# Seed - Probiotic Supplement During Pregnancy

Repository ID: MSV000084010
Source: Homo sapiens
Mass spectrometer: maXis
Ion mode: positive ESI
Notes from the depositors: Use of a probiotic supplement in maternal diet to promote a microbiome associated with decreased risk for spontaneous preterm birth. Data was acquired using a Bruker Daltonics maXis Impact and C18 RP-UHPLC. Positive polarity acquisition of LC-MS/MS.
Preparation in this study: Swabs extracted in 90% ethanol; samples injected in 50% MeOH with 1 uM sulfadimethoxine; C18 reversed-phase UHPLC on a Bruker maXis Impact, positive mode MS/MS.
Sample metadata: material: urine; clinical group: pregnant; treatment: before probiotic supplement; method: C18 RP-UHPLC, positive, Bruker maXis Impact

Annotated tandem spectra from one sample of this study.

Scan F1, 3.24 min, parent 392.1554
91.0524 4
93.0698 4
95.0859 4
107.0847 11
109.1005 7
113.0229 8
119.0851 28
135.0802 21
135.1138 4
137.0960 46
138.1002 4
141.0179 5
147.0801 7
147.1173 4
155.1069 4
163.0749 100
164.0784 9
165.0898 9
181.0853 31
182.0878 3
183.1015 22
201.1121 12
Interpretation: Likely formula C16H22O10 ([M+NH4]+, ion C16H26NO10+). (p = 0.97).
Fragment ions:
  m/z 93.0698 C7H9+
  m/z 107.0847 C8H11+
  m/z 109.1005 C8H13+
  m/z 113.0229 C5H5O3+
  m/z 119.0851 C9H11+
  m/z 135.0802 C9H11O+
  m/z 137.0960 C9H13O+
  m/z 141.0179 C6H5O4+
  m/z 147.0801 C10H11O+
  m/z 147.1173 C11H15+
  m/z 163.0749 C10H11O2+
  m/z 165.0898 C10H13O2+
  m/z 181.0853 C10H13O3+
  m/z 183.1015 C10H15O3+
  m/z 201.1121 C10H17O4+ (C6H9NO6 lost)

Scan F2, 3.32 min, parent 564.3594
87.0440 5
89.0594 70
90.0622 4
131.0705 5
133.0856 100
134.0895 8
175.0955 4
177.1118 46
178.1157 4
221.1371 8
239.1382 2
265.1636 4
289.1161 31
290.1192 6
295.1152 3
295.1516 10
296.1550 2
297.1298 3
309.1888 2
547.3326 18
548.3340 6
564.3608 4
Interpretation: Ion formula C24H54NO13+; adduct and structure open. Likely class: Organooxygen compounds. (p = 1.00).
Fragment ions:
  m/z 87.0440 C4H7O2+
  m/z 89.0594 C4H9O2+
  m/z 131.0705 C6H11O3+
  m/z 133.0856 C6H13O3+
  m/z 175.0955 C8H15O4+
  m/z 177.1118 C8H17O4+
  m/z 221.1371 C10H21O5+
  m/z 265.1636 C12H25O6+
  m/z 289.1161 C12H19NO7+•
  m/z 547.3326 C24H51O13+ (NH3 lost)
  m/z 564.3608 C24H54NO13+ precursor

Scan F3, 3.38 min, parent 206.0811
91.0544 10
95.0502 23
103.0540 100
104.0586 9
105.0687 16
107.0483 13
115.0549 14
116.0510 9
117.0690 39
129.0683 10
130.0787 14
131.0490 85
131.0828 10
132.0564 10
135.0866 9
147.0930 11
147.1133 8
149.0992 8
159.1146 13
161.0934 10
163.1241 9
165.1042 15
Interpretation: Ion formula C11H12NO3+; adduct and structure open. (p = 1.00).
Fragment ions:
  m/z 91.0544 C7H7+ (C4H5NO3 lost)
  m/z 103.0540 C8H7+ (C3H5NO3 lost)
  m/z 105.0687 C8H9+ (C3H3NO3 lost)
  m/z 107.0483 C7H7O+ (C4H5NO2 lost)
  m/z 115.0549 C9H7+ (C2H5NO3 lost)
  m/z 117.0690 C9H9+ (C2H3NO3 lost)
  m/z 131.0490 C9H7O+ (C2H5NO2 lost)

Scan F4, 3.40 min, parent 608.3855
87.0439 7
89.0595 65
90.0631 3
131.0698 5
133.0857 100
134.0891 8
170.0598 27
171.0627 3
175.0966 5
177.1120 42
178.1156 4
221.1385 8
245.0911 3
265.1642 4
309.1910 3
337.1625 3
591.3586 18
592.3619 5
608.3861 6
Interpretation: Ion formula C26H58NO14+; adduct and structure open. Likely class: Organooxygen compounds. (p = 0.99).
Fragment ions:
  m/z 87.0439 C4H7O2+
  m/z 89.0595 C4H9O2+
  m/z 131.0698 C6H11O3+
  m/z 133.0857 C6H13O3+
  m/z 170.0598 C11H8NO+
  m/z 175.0966 C8H15O4+
  m/z 177.1120 C8H17O4+
  m/z 221.1385 C10H21O5+
  m/z 265.1642 C12H25O6+
  m/z 591.3586 C26H55O14+ (NH3 lost)
  m/z 608.3861 C26H58NO14+ precursor

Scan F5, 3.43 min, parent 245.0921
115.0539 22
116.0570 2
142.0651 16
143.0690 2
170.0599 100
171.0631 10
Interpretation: Likely formula C13H12N2O3 ([M+H]+, ion C13H13N2O3+). Likely class: Carboxylic acids and derivatives. (p = 1.00).
Fragment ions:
  m/z 115.0539 C9H7+ (C4H6N2O3 lost)
  m/z 142.0651 C10H8N+ (C3H5NO3 lost)
  m/z 170.0599 C11H8NO+ (C2H5NO2 lost)
Chance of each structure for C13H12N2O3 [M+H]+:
  Indolyl-3-acryloylglycine, O=C(O)CNC(=O)C=Cc1c[nH]c2ccccc12 0.30
  2-[3-(1H-indol-2-yl)prop-2-enoylamino]acetic acid, O=C(O)CNC(=O)C=Cc1cc2ccccc2[nH]1 0.18
  none of these 0.52

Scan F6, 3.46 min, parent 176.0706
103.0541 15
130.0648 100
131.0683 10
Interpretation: Likely formula C10H9NO2 ([M+H]+, ion C10H10NO2+). Likely class: Indoles and derivatives. (p = 1.00).
Fragment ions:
  m/z 103.0541 C8H7+ (C2H3NO2 lost)
  m/z 130.0648 C9H8N+ (CH2O2 lost)
Chance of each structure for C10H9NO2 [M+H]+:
  Indole-3-acetic acid, O=C(O)Cc1c[nH]c2ccccc12 0.35
  none of these 0.65

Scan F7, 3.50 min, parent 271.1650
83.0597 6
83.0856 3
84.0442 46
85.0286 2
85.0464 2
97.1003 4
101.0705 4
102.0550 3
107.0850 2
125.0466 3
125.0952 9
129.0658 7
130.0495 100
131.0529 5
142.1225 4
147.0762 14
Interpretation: Ion formula C13H23N2O4+; adduct and structure open. Likely class: Carboxylic acids and derivatives. (p = 1.00).
Fragment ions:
  m/z 83.0597 C4H7N2+ (C9H16O4 lost)
  m/z 84.0442 C4H6NO+ (C9H17NO3 lost)
  m/z 97.1003 C7H13+ (C6H10N2O4 lost)
  m/z 125.0952 C8H13O+ (C5H10N2O3 lost)
  m/z 129.0658 C5H9N2O2+ (C8H14O2 lost)
  m/z 130.0495 C5H8NO3+ (C8H15NO lost)
  m/z 147.0762 C5H11N2O3+ (C8H12O lost)

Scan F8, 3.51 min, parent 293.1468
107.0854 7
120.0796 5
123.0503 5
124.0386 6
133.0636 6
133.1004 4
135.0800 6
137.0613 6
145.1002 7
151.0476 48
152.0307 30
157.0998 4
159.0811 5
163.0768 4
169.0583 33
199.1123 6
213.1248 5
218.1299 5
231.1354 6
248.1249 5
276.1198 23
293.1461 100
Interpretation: Likely formula C13H22N2O4 ([M+Na]+, ion C13H22N2NaO4+). Likely class: Carboxylic acids and derivatives. (p = 0.99).
Fragment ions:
  m/z 107.0854 C8H11+ (C5H11N2NaO4 lost)
  m/z 120.0796 C8H10N+ (C5H12NNaO4 lost)
  m/z 124.0386 C6H6NO2+ (C7H16NNaO2 lost)
  m/z 133.0636 C9H9O+ (C4H13N2NaO3 lost)
  m/z 133.1004 C10H13+ (C3H9N2NaO4 lost)
  m/z 135.0800 C9H11O+ (C4H11N2NaO3 lost)
  m/z 145.1002 C11H13+ (C2H9N2NaO4 lost)
  m/z 151.0476 C5H8N2NaO2+ (C8H14O2 lost)
  m/z 152.0307 C5H7NNaO3+ (C8H15NO lost)
  m/z 169.0583 C5H10N2NaO3+ (C8H12O lost)
  m/z 248.1249 C12H19NNaO3+ (CH3NO lost)
  m/z 276.1198 C13H19NNaO4+ (NH3 lost)
  m/z 293.1461 C13H22N2NaO4+ precursor

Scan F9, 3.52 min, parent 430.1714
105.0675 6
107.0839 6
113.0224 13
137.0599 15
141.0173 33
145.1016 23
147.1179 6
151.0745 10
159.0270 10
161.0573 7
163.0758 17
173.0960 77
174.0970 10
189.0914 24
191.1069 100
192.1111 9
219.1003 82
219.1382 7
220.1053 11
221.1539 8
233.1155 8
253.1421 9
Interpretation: Likely formula C19H24O10 ([M+NH4]+, ion C19H28NO10+). (p = 0.93).
Fragment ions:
  m/z 113.0224 C5H5O3+
  m/z 137.0599 C8H9O2+
  m/z 141.0173 C6H5O4+
  m/z 145.1016 C11H13+
  m/z 151.0745 C9H11O2+
  m/z 163.0758 C10H11O2+
  m/z 173.0960 C12H13O+
  m/z 189.0914 C12H13O2+
  m/z 191.1069 C12H15O2+
  m/z 219.1003 C13H15O3+
  m/z 219.1382 C14H19O2+
  m/z 221.1539 C14H21O2+
  m/z 253.1421 C14H21O4+ (C5H7NO6 lost)
Chance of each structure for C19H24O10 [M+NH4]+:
  CC(Cc1ccc(C(C)C(=O)OC2OC(C(=O)O)C(O)C(O)C2O)cc1)C(=O)O 0.14
  CC(Cc1ccc(C(C)C(=O)O)cc1)C(=O)OC1OC(C(=O)O)C(O)C(O)C1O (in silico) 0.04
  none of these 0.82

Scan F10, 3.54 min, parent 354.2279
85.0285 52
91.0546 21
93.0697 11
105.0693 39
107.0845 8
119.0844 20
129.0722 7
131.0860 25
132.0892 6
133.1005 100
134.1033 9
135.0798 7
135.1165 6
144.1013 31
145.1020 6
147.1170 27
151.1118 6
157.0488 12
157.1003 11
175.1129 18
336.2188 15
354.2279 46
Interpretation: Fragments are those of a acylcarnitine. Mass fits CAR 12:3;O, C19H31NO5, as [M+H]+.
Fragment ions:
  m/z 85.0285 C4H5O2+
  m/z 91.0546 C7H7+
  m/z 93.0697 C7H9+
  m/z 105.0693 C8H9+
  m/z 107.0845 C8H11+
  m/z 119.0844 C9H11+
  m/z 131.0860 C10H11+
  m/z 133.1005 C10H13+
  m/z 135.0798 C9H11O+
  m/z 135.1165 C10H15+
  m/z 144.1013 C7H14NO2+
  m/z 147.1170 C11H15+
  m/z 151.1118 C10H15O+
  m/z 157.0488 C7H9O4+ (C12H23NO lost)
  m/z 157.1003 C12H13+ (C7H19NO5 lost)
  m/z 354.2279 C19H32NO5+ precursor

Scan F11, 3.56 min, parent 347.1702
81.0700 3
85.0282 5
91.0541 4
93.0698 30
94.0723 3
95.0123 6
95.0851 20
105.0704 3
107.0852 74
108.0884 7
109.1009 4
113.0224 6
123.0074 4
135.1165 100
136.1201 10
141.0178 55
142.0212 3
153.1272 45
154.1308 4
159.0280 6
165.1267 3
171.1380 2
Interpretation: Likely formula C16H26O8 ([M+H]+, ion C16H27O8+). (p = 0.86).
Fragment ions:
  m/z 85.0282 C4H5O2+
  m/z 91.0541 C7H7+
  m/z 93.0698 C7H9+
  m/z 95.0123 C5H3O2+
  m/z 95.0851 C7H11+
  m/z 107.0852 C8H11+
  m/z 113.0224 C5H5O3+
  m/z 135.1165 C10H15+
  m/z 141.0178 C6H5O4+
  m/z 153.1272 C10H17O+ (C6H10O7 lost)
  m/z 159.0280 C6H7O5+ (C10H20O3 lost)

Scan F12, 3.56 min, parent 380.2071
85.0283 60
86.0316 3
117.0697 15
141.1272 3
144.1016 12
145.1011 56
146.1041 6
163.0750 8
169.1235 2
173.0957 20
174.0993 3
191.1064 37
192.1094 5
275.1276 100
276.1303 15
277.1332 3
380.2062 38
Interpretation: Likely formula C20H29NO6 ([M+H]+, ion C20H30NO6+). Likely class: Fatty Acyls. (p = 0.94).
Fragment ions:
  m/z 85.0283 C4H5O2+
  m/z 117.0697 C9H9+
  m/z 144.1016 C7H14NO2+
  m/z 145.1011 C11H13+
  m/z 163.0750 C10H11O2+
  m/z 173.0957 C12H13O+
  m/z 191.1064 C12H15O2+ (C8H15NO4 lost)
  m/z 275.1276 C16H19O4+ (C4H11NO2 lost)
  m/z 380.2062 C20H30NO6+ precursor
Chance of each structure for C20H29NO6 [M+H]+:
  CC(Cc1ccc(C(C)C(=O)O)cc1)C(=O)OC(CC(=O)[O-])C[N+](C)(C)C (in silico) 0.12
  CC(Cc1ccc(C(C)C(=O)OC(CC(=O)[O-])C[N+](C)(C)C)cc1)C(=O)O (in silico) 0.06
  none of these 0.82

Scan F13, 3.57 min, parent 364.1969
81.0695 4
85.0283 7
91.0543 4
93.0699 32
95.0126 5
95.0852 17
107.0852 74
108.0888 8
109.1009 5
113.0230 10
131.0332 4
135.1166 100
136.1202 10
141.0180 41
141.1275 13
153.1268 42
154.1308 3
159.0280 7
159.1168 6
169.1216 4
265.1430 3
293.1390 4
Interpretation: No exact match. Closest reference: 2-(hydroxymethyl)-6-[4-(hydroxymethyl)-1-propan-2-ylcyclohex-3-en-1-yl]oxyoxane-3,4,5-triol, CC(C)C1(OC2OC(CO)C(O)C(O)C2O)CC=C(CO)CC1 ([M+NH4]+ 350.2173), shifted by +13.9793 (+O -H2). (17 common, 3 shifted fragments) That gives C16H26O8 ([M+NH4]+). The scaffold is a hypothesis.
Fragment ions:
  m/z 81.0695 C6H9+
  m/z 85.0283 C4H5O2+
  m/z 91.0543 C7H7+
  m/z 93.0699 C7H9+
  m/z 95.0126 C5H3O2+
  m/z 95.0852 C7H11+
  m/z 107.0852 C8H11+
  m/z 109.1009 C8H13+
  m/z 135.1166 C10H15+
  m/z 141.0180 C6H5O4+
  m/z 153.1268 C10H17O+
  m/z 159.0280 C6H7O5+

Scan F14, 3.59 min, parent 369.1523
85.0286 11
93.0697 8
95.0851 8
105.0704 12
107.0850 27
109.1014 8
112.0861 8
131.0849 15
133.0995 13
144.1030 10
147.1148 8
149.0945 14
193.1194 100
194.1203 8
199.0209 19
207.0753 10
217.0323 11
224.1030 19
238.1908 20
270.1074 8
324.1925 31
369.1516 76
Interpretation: Ion formula C16H26NaO8+; adduct and structure open. (p = 0.91).
Fragment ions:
  m/z 85.0286 C4H5O2+
  m/z 93.0697 C7H9+
  m/z 95.0851 C7H11+
  m/z 105.0704 C8H9+
  m/z 107.0850 C8H11+
  m/z 109.1014 C8H13+
  m/z 131.0849 C10H11+
  m/z 193.1194 C10H18NaO2+ (C6H8O6 lost)
  m/z 199.0209 C6H8NaO6+ (C10H18O2 lost)
  m/z 217.0323 C6H10NaO7+ (C10H16O lost)
  m/z 224.1030 C12H16O4+•
  m/z 369.1516 C16H26NaO8+ precursor

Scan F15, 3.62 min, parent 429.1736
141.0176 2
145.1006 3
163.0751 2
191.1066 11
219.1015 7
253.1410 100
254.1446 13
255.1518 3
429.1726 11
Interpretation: Ion formula C18H30NaO10+; adduct and structure open. (p = 0.98).
Fragment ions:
  m/z 191.1066 C12H15O2+
  m/z 219.1015 C13H15O3+
  m/z 253.1410 C12H22NaO4+ (C6H8O6 lost)
  m/z 429.1726 C18H30NaO10+ precursor

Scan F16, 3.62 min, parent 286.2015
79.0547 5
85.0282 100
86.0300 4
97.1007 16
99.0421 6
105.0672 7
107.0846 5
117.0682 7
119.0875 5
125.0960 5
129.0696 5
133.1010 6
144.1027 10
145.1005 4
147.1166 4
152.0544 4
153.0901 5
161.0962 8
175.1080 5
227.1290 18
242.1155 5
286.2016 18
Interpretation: [M+H]+ of CAR 8:1, C15H27NO4 (rule-based lipid annotation).
Fragment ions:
  m/z 79.0547 C6H7+
  m/z 85.0282 C4H5O2+
  m/z 97.1007 C7H13+ (C8H15NO4 lost)
  m/z 107.0846 C8H11+ (C7H17NO4 lost)
  m/z 125.0960 C8H13O+ (C7H15NO3 lost)
  m/z 129.0696 C10H9+ (C5H19NO4 lost)
  m/z 133.1010 C10H13+ (C5H15NO4 lost)
  m/z 147.1166 C11H15+ (C4H13NO4 lost)
  m/z 153.0901 C9H13O2+ (C6H15NO2 lost)
  m/z 286.2016 C15H28NO4+ precursor

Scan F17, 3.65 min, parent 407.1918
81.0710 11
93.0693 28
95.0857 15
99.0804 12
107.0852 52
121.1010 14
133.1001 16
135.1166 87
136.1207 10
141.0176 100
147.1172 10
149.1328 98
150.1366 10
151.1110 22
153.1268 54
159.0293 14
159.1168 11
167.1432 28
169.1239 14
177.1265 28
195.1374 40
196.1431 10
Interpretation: Likely formula C18H30O10 ([M+H]+, ion C18H31O10+). (p = 0.90).
Fragment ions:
  m/z 93.0693 C7H9+
  m/z 95.0857 C7H11+
  m/z 99.0804 C6H11O+
  m/z 107.0852 C8H11+
  m/z 121.1010 C9H13+
  m/z 133.1001 C10H13+
  m/z 135.1166 C10H15+
  m/z 141.0176 C6H5O4+
  m/z 147.1172 C11H15+
  m/z 149.1328 C11H17+
  m/z 151.1110 C10H15O+
  m/z 153.1268 C10H17O+
  m/z 159.0293 C6H7O5+
  m/z 159.1168 C12H15+
  m/z 167.1432 C11H19O+
  m/z 177.1265 C12H17O+
  m/z 195.1374 C12H19O2+

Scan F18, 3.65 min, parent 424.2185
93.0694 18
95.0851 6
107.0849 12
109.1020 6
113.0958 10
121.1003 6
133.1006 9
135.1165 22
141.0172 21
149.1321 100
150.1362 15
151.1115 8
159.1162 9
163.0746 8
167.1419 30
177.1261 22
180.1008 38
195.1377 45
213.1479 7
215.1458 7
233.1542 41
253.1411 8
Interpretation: Ion formula C18H34NO10+; adduct and structure open. (p = 0.99).
Fragment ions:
  m/z 93.0694 C7H9+
  m/z 95.0851 C7H11+
  m/z 107.0849 C8H11+
  m/z 113.0958 C7H13O+
  m/z 121.1003 C9H13+
  m/z 133.1006 C10H13+
  m/z 135.1165 C10H15+
  m/z 141.0172 C6H5O4+
  m/z 149.1321 C11H17+
  m/z 151.1115 C10H15O+
  m/z 159.1162 C12H15+
  m/z 163.0746 C10H11O2+
  m/z 167.1419 C11H19O+
  m/z 177.1261 C12H17O+
  m/z 180.1008 C10H14NO2+
  m/z 195.1377 C12H19O2+
  m/z 213.1479 C12H21O3+
  m/z 233.1542 C15H21O2+ (C3H13NO8 lost)

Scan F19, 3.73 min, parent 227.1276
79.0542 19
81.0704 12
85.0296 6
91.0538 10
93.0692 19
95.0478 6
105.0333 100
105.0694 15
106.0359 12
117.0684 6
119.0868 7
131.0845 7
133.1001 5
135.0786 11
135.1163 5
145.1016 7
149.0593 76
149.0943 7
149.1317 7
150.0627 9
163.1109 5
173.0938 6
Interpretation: Likely formula C12H18O4 ([M+H]+, ion C12H19O4+). (p = 0.90).
Fragment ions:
  m/z 79.0542 C6H7+ (C6H12O4 lost)
  m/z 81.0704 C6H9+ (C6H10O4 lost)
  m/z 91.0538 C7H7+ (C5H12O4 lost)
  m/z 93.0692 C7H9+ (C5H10O4 lost)
  m/z 105.0333 C7H5O+ (C5H14O3 lost)
  m/z 105.0694 C8H9+ (C4H10O4 lost)
  m/z 131.0845 C10H11+ (C2H8O4 lost)
  m/z 133.1001 C10H13+ (C2H6O4 lost)
  m/z 135.1163 C10H15+ (C2H4O4 lost)
  m/z 145.1016 C11H13+ (CH6O4 lost)
  m/z 149.0593 C9H9O2+ (C3H10O2 lost)
  m/z 149.1317 C11H17+ (CH2O4 lost)
  m/z 163.1109 C11H15O+ (CH2O2 + H2O lost)

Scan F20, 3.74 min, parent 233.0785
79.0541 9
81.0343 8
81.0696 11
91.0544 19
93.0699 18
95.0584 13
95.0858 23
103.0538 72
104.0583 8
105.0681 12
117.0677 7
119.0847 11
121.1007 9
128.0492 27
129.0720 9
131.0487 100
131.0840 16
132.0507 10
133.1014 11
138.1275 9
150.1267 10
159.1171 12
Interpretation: Ion formula C11H14NaO4+; adduct and structure open. (p = 0.94).
Fragment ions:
  m/z 79.0541 C6H7+ (C5H7NaO4 lost)
  m/z 81.0696 C6H9+ (C5H5NaO4 lost)
  m/z 91.0544 C7H7+ (C4H7NaO4 lost)
  m/z 93.0699 C7H9+ (C4H5NaO4 lost)
  m/z 95.0858 C7H11+ (C4H3NaO4 lost)
  m/z 103.0538 C8H7+ (C3H7NaO4 lost)
  m/z 119.0847 C9H11+ (C2H3NaO4 lost)
  m/z 121.1007 C9H13+ (C2HNaO4 lost)
  m/z 131.0487 C9H7O+ (C2H7NaO3 lost)

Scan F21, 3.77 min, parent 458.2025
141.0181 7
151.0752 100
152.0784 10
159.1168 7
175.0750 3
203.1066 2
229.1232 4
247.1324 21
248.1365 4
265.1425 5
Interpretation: Likely formula C21H28O10 ([M+NH4]+, ion C21H32NO10+). Likely class: Organooxygen compounds. (p = 0.99).
Fragment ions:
  m/z 141.0181 C6H5O4+
  m/z 151.0752 C9H11O2+
  m/z 159.1168 C12H15+
  m/z 247.1324 C15H19O3+
  m/z 265.1425 C15H21O4+ (C6H11NO6 lost)
Chance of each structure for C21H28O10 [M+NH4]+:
  gamma-CEHC glucuronide, Cc1c(OC2OC(C(=O)O)C(O)C(O)C2O)cc2c(c1C)OC(C)(CCC(=O)O)CC2 0.45
  none of these 0.55

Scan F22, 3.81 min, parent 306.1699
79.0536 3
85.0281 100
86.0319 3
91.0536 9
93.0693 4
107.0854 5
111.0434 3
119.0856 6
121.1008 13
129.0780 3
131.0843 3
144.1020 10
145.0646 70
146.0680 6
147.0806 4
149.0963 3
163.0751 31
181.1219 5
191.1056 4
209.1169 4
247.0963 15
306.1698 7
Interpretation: Ion formula C17H24NO4+; adduct and structure open. (p = 1.00).
Fragment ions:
  m/z 85.0281 C4H5O2+
  m/z 91.0536 C7H7+
  m/z 107.0854 C8H11+ (C9H13NO4 lost)
  m/z 119.0856 C9H11+ (C8H13NO4 lost)
  m/z 121.1008 C9H13+ (C8H11NO4 lost)
  m/z 144.1020 C7H14NO2+ (C10H10O2 lost)
  m/z 145.0646 C10H9O+ (C7H15NO3 lost)
  m/z 163.0751 C10H11O2+ (C7H13NO2 lost)
  m/z 181.1219 C11H17O2+ (C6H7NO2 lost)
  m/z 247.0963 C14H15O4+ (C3H9N lost)
  m/z 306.1698 C17H24NO4+ precursor

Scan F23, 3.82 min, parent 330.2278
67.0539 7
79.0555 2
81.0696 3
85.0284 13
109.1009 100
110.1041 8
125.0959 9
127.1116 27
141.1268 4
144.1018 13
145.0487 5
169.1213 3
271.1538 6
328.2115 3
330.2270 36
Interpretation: Ion formula C17H32NO5+; adduct and structure open. (p = 0.91).
Fragment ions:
  m/z 67.0539 C5H7+
  m/z 85.0284 C4H5O2+
  m/z 109.1009 C8H13+
  m/z 125.0959 C8H13O+
  m/z 127.1116 C8H15O+
  m/z 141.1268 C9H17O+ (C8H15NO4 lost)
  m/z 144.1018 C7H14NO2+ (C10H18O3 lost)
  m/z 145.0487 C6H9O4+ (C11H23NO lost)
  m/z 271.1538 C14H23O5+ (C3H9N lost)
  m/z 330.2270 C17H32NO5+ precursor

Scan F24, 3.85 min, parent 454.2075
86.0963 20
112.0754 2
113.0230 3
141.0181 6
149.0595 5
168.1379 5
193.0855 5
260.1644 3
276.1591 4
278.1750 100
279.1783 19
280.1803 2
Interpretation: Likely formula C22H31NO9 ([M+H]+, ion C22H32NO9+). Likely class: Organooxygen compounds. (p = 0.99).
Fragment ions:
  m/z 86.0963 C5H12N+
  m/z 141.0181 C6H5O4+
  m/z 149.0595 C9H9O2+
  m/z 168.1379 C10H18NO+
  m/z 193.0855 C11H13O3+
  m/z 276.1591 C16H22NO3+ (C6H10O6 lost)
  m/z 278.1750 C16H24NO3+ (C6H8O6 lost)
Chance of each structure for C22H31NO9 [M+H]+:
  O=C(O)C1OC(Oc2cc(CCCCC(=O)N3CCCCC3)ccc2O)C(O)C(O)C1O (in silico) 0.12
  O=C(O)C1OC(Oc2ccc(CCCCC(=O)N3CCCCC3)cc2O)C(O)C(O)C1O (in silico) 0.10
  none of these 0.78

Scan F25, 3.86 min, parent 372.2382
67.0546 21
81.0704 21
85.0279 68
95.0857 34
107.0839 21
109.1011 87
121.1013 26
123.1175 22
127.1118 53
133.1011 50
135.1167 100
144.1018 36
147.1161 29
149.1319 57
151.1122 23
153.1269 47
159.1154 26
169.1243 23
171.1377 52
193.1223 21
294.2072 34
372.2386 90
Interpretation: Level 3: CAR 12:2;O2 | C19H33NO6 | [M+H]+.
Fragment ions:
  m/z 67.0546 C5H7+
  m/z 81.0704 C6H9+
  m/z 85.0279 C4H5O2+
  m/z 95.0857 C7H11+
  m/z 109.1011 C8H13+
  m/z 121.1013 C9H13+
  m/z 123.1175 C9H15+
  m/z 127.1118 C8H15O+
  m/z 133.1011 C10H13+
  m/z 135.1167 C10H15+
  m/z 144.1018 C7H14NO2+
  m/z 147.1161 C11H15+
  m/z 149.1319 C11H17+
  m/z 151.1122 C10H15O+
  m/z 153.1269 C10H17O+
  m/z 171.1377 C10H19O2+
  m/z 193.1223 C12H17O2+ (C7H17NO4 lost)
  m/z 372.2386 C19H34NO6+ precursor
